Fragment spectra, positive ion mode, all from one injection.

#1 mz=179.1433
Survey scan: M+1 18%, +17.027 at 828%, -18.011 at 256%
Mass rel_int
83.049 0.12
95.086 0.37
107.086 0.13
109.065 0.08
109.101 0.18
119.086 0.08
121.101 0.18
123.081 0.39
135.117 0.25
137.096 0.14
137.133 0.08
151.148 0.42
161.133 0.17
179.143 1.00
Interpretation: The ion is C12H19O+. Retention 3.0 min. Energy setting: 30.
Annotated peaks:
179.143 C12H19O+ (precursor)
161.133 C12H17+
151.148 C11H19+
137.133 C10H17+
137.096 C9H13O+
135.117 C10H15+
123.081 C8H11O+
121.101 C9H13+
119.086 C9H11+
109.101 C8H13+
109.065 C7H9O+
107.086 C8H11+
95.086 C7H11+
83.049 C5H7O+

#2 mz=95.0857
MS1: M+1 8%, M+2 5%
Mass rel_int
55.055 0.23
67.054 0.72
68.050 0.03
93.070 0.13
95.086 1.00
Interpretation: The ion is C7H11+. Retention 3.0 min. Energy setting: 30.
Annotated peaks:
95.086 C7H11+ (precursor)
67.054 C5H7+
55.055 C4H7+

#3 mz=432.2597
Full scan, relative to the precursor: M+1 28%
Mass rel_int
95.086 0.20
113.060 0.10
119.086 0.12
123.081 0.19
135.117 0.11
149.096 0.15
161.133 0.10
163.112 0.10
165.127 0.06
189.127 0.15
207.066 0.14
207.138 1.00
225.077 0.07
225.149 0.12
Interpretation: C21H38NO8+; most likely C21H34O8 as [M+NH4]+. No structure assigned. Retention 3.0 min. Energy setting: 30.
Annotated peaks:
225.149 C13H21O3+
225.077 C11H13O5+
207.138 C13H19O2+
207.066 C11H11O4+
189.127 C13H17O+
165.127 C11H17O+
163.112 C11H15O+
161.133 C12H17+
149.096 C10H13O+
135.117 C10H15+
123.081 C8H11O+
119.086 C9H11+
113.060 C6H9O2+
95.086 C7H11+

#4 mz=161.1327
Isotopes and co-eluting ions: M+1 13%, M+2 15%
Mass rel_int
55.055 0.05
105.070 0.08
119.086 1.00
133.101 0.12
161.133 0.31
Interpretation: The ion is C12H17+. Retention 3.0 min. Energy setting: 30.
Annotated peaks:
161.133 C12H17+ (precursor)
133.101 C10H13+
119.086 C9H11+
105.070 C8H9+
55.055 C4H7+

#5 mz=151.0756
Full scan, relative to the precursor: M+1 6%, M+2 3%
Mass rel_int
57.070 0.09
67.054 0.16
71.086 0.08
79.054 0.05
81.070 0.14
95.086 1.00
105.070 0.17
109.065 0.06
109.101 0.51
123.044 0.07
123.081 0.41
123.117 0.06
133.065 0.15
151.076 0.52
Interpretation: The ion is C9H11O2+. Retention 3.0 min. Energy setting: 30.
Annotated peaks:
151.076 C9H11O2+ (precursor)
133.065 C9H9O+
123.081 C8H11O+
123.044 C7H7O2+
109.065 C7H9O+
105.070 C8H9+
95.086 C7H11+
81.070 C6H9+
79.054 C6H7+
67.054 C5H7+

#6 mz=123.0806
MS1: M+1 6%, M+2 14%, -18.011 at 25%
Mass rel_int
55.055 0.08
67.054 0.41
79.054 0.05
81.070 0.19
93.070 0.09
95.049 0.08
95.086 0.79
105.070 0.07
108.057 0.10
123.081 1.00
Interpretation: The ion is C8H11O+. Possibly an in-source product of scan 1. Retention 3.0 min. Energy setting: 30.
Annotated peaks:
123.081 C8H11O+ (precursor)
108.057 C7H8O+•
105.070 C8H9+
95.086 C7H11+
95.049 C6H7O+
93.070 C7H9+
81.070 C6H9+
79.054 C6H7+
67.054 C5H7+
55.055 C4H7+

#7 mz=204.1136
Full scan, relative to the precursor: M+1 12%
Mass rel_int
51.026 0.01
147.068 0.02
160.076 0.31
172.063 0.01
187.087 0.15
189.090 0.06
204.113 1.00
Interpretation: C11H14N3O+; most likely C11H13N3O as [M+H]+. No structure assigned. Class: Indoles and derivatives. Retention 3.0 min. Energy setting: 30.
Annotated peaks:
204.113 C11H14N3O+ (precursor)
189.090 C10H11N3O+•
187.087 C11H11N2O+
160.076 C10H10NO+
Structure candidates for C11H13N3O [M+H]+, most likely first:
0.20 COc1ccc2[nH]cc(CC(=N)N)c2c1 (in silico)
0.80 other

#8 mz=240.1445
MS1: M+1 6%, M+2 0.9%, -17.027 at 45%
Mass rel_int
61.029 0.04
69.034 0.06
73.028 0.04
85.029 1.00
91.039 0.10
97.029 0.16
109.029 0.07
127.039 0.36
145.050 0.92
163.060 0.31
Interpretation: C9H22NO6+; most likely C9H18O6 as [M+NH4]+. No structure assigned. Class: Organooxygen compounds. Retention 3.2 min. Energy setting: 30.
Annotated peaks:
163.060 C6H11O5+
145.050 C6H9O4+
127.039 C6H7O3+
109.029 C6H5O2+
97.029 C5H5O2+
91.039 C3H7O3+
85.029 C4H5O2+
69.034 C4H5O+
61.029 C2H5O2+
Structure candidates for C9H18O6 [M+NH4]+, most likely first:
0.39 2-(hydroxymethyl)-6-propan-2-yloxyoxane-3,4,5-triol, CC(C)OC1OC(CO)C(O)C(O)C1O
0.22 2-(hydroxymethyl)-6-propoxyoxane-3,4,5-triol, CCCOC1OC(CO)C(O)C(O)C1O
0.39 other

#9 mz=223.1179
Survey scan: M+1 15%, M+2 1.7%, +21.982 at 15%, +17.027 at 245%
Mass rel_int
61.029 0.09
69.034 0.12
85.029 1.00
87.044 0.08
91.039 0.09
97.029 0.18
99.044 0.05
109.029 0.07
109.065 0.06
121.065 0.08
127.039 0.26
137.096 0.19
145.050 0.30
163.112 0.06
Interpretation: C9H19O6+; most likely C9H18O6 as [M+H]+. No structure assigned. Class: Organooxygen compounds. Retention 3.2 min. Energy setting: 30.
Annotated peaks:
145.050 C6H9O4+
127.039 C6H7O3+
121.065 C8H9O+
109.065 C7H9O+
109.029 C6H5O2+
99.044 C5H7O2+
97.029 C5H5O2+
91.039 C3H7O3+
87.044 C4H7O2+
85.029 C4H5O2+
69.034 C4H5O+
61.029 C2H5O2+
Structure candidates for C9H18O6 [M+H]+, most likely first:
0.14 2-(hydroxymethyl)-6-propan-2-yloxyoxane-3,4,5-triol, CC(C)OC1OC(CO)C(O)C(O)C1O
0.06 2-(hydroxymethyl)-6-propoxyoxane-3,4,5-triol, CCCOC1OC(CO)C(O)C(O)C1O
0.80 other

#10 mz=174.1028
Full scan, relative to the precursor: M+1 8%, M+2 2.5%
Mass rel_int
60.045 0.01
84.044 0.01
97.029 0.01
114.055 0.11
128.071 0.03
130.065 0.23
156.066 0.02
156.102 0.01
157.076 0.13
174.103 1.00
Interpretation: C10H12N3+; most likely C10H11N3 as [M+H]+. No structure assigned. Retention 3.2 min. Energy setting: 30.
Annotated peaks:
174.103 C10H12N3+ (precursor)
157.076 C10H9N2+
130.065 C9H8N+
Structure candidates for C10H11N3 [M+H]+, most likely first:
0.44 2-(1H-indol-3-yl)ethanimidamide, N=C(N)Cc1c[nH]c2ccccc12
0.56 other

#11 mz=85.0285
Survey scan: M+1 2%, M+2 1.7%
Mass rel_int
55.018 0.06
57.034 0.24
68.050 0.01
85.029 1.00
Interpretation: The ion is C4H5O2+. Retention 3.2 min. Energy setting: 30.
Annotated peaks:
85.029 C4H5O2+ (precursor)
57.034 C3H5O+
55.018 C3H3O+

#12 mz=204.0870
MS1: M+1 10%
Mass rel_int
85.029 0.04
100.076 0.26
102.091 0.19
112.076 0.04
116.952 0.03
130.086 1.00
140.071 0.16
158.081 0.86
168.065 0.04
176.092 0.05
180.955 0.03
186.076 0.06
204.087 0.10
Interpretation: The ion is C8H14NO5+. Class: Carboxylic acids and derivatives. Retention 3.2 min. Energy setting: 30.
Annotated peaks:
204.087 C8H14NO5+ (precursor)
186.076 C8H12NO4+
176.092 C7H14NO4+
158.081 C7H12NO3+
140.071 C7H10NO2+
130.086 C6H12NO2+
112.076 C6H10NO+
102.091 C5H12NO+
100.076 C5H10NO+
85.029 C4H5O2+

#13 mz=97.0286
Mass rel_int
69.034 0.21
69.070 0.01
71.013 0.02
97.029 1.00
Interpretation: The ion is C5H5O2+. May be an in-source fragment. Retention 3.3 min. Energy setting: 30.
Annotated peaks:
97.029 C5H5O2+ (precursor)
71.013 C3H3O2+
69.034 C4H5O+

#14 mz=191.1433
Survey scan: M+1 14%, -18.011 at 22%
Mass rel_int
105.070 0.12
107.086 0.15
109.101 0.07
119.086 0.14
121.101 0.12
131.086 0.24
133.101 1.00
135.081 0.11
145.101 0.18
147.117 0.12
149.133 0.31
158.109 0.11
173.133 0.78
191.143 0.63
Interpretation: The ion is C13H19O+. Retention 3.3 min. Energy setting: 30.
Annotated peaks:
191.143 C13H19O+ (precursor)
173.133 C13H17+
158.109 C12H14+•
149.133 C11H17+
147.117 C11H15+
145.101 C11H13+
135.081 C9H11O+
133.101 C10H13+
131.086 C10H11+
121.101 C9H13+
119.086 C9H11+
109.101 C8H13+
107.086 C8H11+
105.070 C8H9+

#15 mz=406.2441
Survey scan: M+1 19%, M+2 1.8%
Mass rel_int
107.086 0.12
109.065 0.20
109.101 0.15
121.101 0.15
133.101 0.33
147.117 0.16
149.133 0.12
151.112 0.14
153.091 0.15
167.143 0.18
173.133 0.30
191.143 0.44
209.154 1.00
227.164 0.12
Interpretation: C19H36NO8+; most likely C19H32O8 as [M+NH4]+. No structure assigned. Class: Prenol lipids. Retention 3.3 min. Energy setting: 30.
Annotated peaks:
227.164 C13H23O3+
209.154 C13H21O2+
191.143 C13H19O+
173.133 C13H17+
167.143 C11H19O+
153.091 C9H13O2+
151.112 C10H15O+
149.133 C11H17+
147.117 C11H15+
133.101 C10H13+
121.101 C9H13+
109.101 C8H13+
109.065 C7H9O+
107.086 C8H11+

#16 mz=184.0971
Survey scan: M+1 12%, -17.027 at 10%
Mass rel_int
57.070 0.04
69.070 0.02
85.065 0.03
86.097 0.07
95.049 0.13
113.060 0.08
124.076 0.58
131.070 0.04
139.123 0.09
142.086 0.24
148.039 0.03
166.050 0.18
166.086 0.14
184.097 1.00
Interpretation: The ion is C9H14NO3+. Retention 3.3 min. Energy setting: 30.
Annotated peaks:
184.097 C9H14NO3+ (precursor)
166.086 C9H12NO2+
142.086 C7H12NO2+
131.070 C6H11O3+
124.076 C7H10NO+
113.060 C6H9O2+
95.049 C6H7O+
86.097 C5H12N+
85.065 C5H9O+
69.070 C5H9+
57.070 C4H9+

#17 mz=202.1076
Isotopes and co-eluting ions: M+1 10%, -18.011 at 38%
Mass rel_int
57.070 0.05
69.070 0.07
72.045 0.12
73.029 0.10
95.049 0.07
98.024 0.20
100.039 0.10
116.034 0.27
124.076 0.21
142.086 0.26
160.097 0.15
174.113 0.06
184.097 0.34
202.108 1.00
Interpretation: The ion is C9H16NO4+. Retention 3.3 min. Energy setting: 30.
Annotated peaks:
202.108 C9H16NO4+ (precursor)
184.097 C9H14NO3+
174.113 C8H16NO3+
160.097 C7H14NO3+
142.086 C7H12NO2+
124.076 C7H10NO+
116.034 C4H6NO3+
100.039 C4H6NO2+
98.024 C4H4NO2+
95.049 C6H7O+
73.029 C3H5O2+
72.045 C3H6NO+
69.070 C5H9+
57.070 C4H9+

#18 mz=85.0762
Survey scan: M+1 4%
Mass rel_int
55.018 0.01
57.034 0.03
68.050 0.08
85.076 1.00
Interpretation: C4H9N2+; most likely C4H8N2 as [M+H]+. No structure assigned. Retention 3.3 min. Energy setting: 30.
Annotated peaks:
85.076 C4H9N2+ (precursor)
68.050 C4H6N+

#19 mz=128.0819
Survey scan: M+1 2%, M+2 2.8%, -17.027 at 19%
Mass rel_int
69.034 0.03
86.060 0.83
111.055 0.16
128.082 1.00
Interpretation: The ion is C5H10N3O+. Retention 3.3 min. Energy setting: 30.
Annotated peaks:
128.082 C5H10N3O+ (precursor)
111.055 C5H7N2O+
86.060 C4H8NO+

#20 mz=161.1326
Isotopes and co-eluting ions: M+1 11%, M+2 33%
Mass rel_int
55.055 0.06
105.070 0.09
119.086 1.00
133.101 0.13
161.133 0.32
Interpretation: The ion is C12H17+. Retention 3.4 min. Energy setting: 30.
Annotated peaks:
161.133 C12H17+ (precursor)
133.101 C10H13+
119.086 C9H11+
105.070 C8H9+
55.055 C4H7+

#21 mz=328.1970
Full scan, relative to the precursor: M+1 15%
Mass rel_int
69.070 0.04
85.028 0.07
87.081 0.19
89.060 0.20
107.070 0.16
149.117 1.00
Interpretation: The ion is C13H30NO8+. Class: Organooxygen compounds. Retention 3.4 min. Energy setting: 30.
Annotated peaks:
149.117 C7H17O3+
107.070 C4H11O3+
89.060 C4H9O2+
87.081 C5H11O+
85.028 C4H5O2+
69.070 C5H9+

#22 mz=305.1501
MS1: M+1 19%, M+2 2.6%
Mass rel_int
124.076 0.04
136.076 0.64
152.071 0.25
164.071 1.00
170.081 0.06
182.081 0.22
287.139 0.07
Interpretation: The ion is C16H21N2O4+. Class: Pyridines and derivatives. Retention 3.5 min. Energy setting: 30.
Annotated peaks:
287.139 C16H19N2O3+
182.081 C9H12NO3+
170.081 C8H12NO3+
164.071 C9H10NO2+
152.071 C8H10NO2+
136.076 C8H10NO+

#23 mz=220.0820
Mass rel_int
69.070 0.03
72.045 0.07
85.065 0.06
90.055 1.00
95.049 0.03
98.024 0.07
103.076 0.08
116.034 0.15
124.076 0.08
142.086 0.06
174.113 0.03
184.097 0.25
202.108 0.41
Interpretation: The ion is C8H14NO6+. Retention 3.5 min. Energy setting: 30.
Annotated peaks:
103.076 C5H11O2+
85.065 C5H9O+

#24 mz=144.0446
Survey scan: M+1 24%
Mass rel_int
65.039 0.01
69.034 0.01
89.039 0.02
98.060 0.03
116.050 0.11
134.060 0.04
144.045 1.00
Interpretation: The ion is C9H6NO+. Retention 3.5 min. Energy setting: 30.
Annotated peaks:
144.045 C9H6NO+ (precursor)
116.050 C8H6N+
89.039 C7H5+

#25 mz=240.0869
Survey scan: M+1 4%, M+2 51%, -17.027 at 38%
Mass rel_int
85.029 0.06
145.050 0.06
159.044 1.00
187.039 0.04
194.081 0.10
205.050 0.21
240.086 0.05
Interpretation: The ion is C11H14NO5+. Retention 3.6 min. Energy setting: 30.
Annotated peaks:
240.086 C11H14NO5+ (precursor)
205.050 C11H9O4+
194.081 C10H12NO3+
159.044 C10H7O2+
145.050 C6H9O4+
85.029 C4H5O2+
Structure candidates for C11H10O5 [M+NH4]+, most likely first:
0.41 2-Succinylbenzoate, O=C(O)CCC(=O)c1ccccc1C(=O)O
0.59 other

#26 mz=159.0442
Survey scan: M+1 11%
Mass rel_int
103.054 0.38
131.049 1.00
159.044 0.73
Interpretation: The ion is C10H7O2+. May be an in-source fragment. Retention 3.6 min. Energy setting: 30.
Annotated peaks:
159.044 C10H7O2+ (precursor)
131.049 C9H7O+
103.054 C8H7+

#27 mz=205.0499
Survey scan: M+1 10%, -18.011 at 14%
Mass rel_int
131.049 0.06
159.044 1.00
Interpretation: The ion is C11H9O4+. Retention 3.6 min. Energy setting: 30.
Annotated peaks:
159.044 C10H7O2+
131.049 C9H7O+

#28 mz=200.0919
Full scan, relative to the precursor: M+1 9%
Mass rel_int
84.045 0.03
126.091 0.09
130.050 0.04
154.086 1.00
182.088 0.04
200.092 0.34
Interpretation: The ion is C9H14NO4+. Class: Carboxylic acids and derivatives. Retention 3.6 min. Energy setting: 30.
Annotated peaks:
200.092 C9H14NO4+ (precursor)
154.086 C8H12NO2+
126.091 C7H12NO+

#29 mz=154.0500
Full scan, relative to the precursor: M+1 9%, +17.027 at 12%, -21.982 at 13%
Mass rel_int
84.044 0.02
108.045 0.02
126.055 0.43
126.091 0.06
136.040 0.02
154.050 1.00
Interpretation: C7H8NO3+; most likely C7H7NO3 as [M+H]+. No structure assigned. Retention 3.6 min. Energy setting: 30.
Annotated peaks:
154.050 C7H8NO3+ (precursor)
126.055 C6H8NO2+

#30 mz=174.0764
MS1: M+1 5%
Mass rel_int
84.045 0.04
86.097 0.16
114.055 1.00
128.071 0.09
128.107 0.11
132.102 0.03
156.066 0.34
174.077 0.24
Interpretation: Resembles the [M+H]+ spectrum of N-acetyl-dl-glutamic acid (CC(=O)NC(CCC(=O)O)C(=O)O, m/z 190.0710); the precursor differs by -O. So [M+H]+ of C7H11NO4. Treat the relationship as a lead only. Retention 3.7 min. Energy setting: 30.
Annotated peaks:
174.077 C7H12NO4+ (precursor)
156.066 C7H10NO3+
128.071 C6H10NO2+
114.055 C5H8NO2+
86.097 C5H12N+
84.045 C4H6NO+

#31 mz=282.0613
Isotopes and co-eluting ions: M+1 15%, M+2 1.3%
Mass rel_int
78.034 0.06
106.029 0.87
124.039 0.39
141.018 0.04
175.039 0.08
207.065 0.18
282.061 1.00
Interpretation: Best ion formula, uncertain: C12H12NO7+. Retention 3.7 min. Energy setting: 30.
Annotated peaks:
282.061 C12H12NO7+ (precursor)
207.065 C11H11O4+
175.039 C10H7O3+
141.018 C6H5O4+
124.039 C6H6NO2+
106.029 C6H4NO+
78.034 C5H4N+
Structure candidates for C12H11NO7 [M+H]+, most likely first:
0.17 O=C1OC(C(O)COC(=O)c2cccnc2)C(O)=C1O
0.14 O=C1OC(C(O)CO)C(OC(=O)c2cccnc2)=C1O
0.69 other

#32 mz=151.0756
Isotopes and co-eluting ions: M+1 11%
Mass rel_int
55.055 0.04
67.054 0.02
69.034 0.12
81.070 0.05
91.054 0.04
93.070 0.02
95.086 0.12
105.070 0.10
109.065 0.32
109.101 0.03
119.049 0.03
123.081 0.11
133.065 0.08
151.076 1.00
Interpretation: The ion is C9H11O2+. Retention 3.7 min. Energy setting: 30.
Annotated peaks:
151.076 C9H11O2+ (precursor)
133.065 C9H9O+
123.081 C8H11O+
119.049 C8H7O+
109.065 C7H9O+
105.070 C8H9+
95.086 C7H11+
93.070 C7H9+
91.054 C7H7+
81.070 C6H9+
69.034 C4H5O+
67.054 C5H7+
55.055 C4H7+

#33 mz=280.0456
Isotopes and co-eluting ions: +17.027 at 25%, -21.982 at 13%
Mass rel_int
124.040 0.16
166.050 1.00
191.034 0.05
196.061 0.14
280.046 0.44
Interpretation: Best ion formula, uncertain: C12H10NO7+. This ion alone may not settle the call. Retention 3.7 min. Energy setting: 30.
Annotated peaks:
280.046 C12H10NO7+ (precursor)
196.061 C9H10NO4+
191.034 C10H7O4+
166.050 C8H8NO3+
124.040 C6H6NO2+

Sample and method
Sample origin: Arabidopsis thaliana
Mass spectrometer: Thermo Q Exactive HF hybrid Orbitrap
Material: plant tissue
Method: HILIC amide, positive mode
Project: Arabidopsis Nit1 knockout metabolomics
Repository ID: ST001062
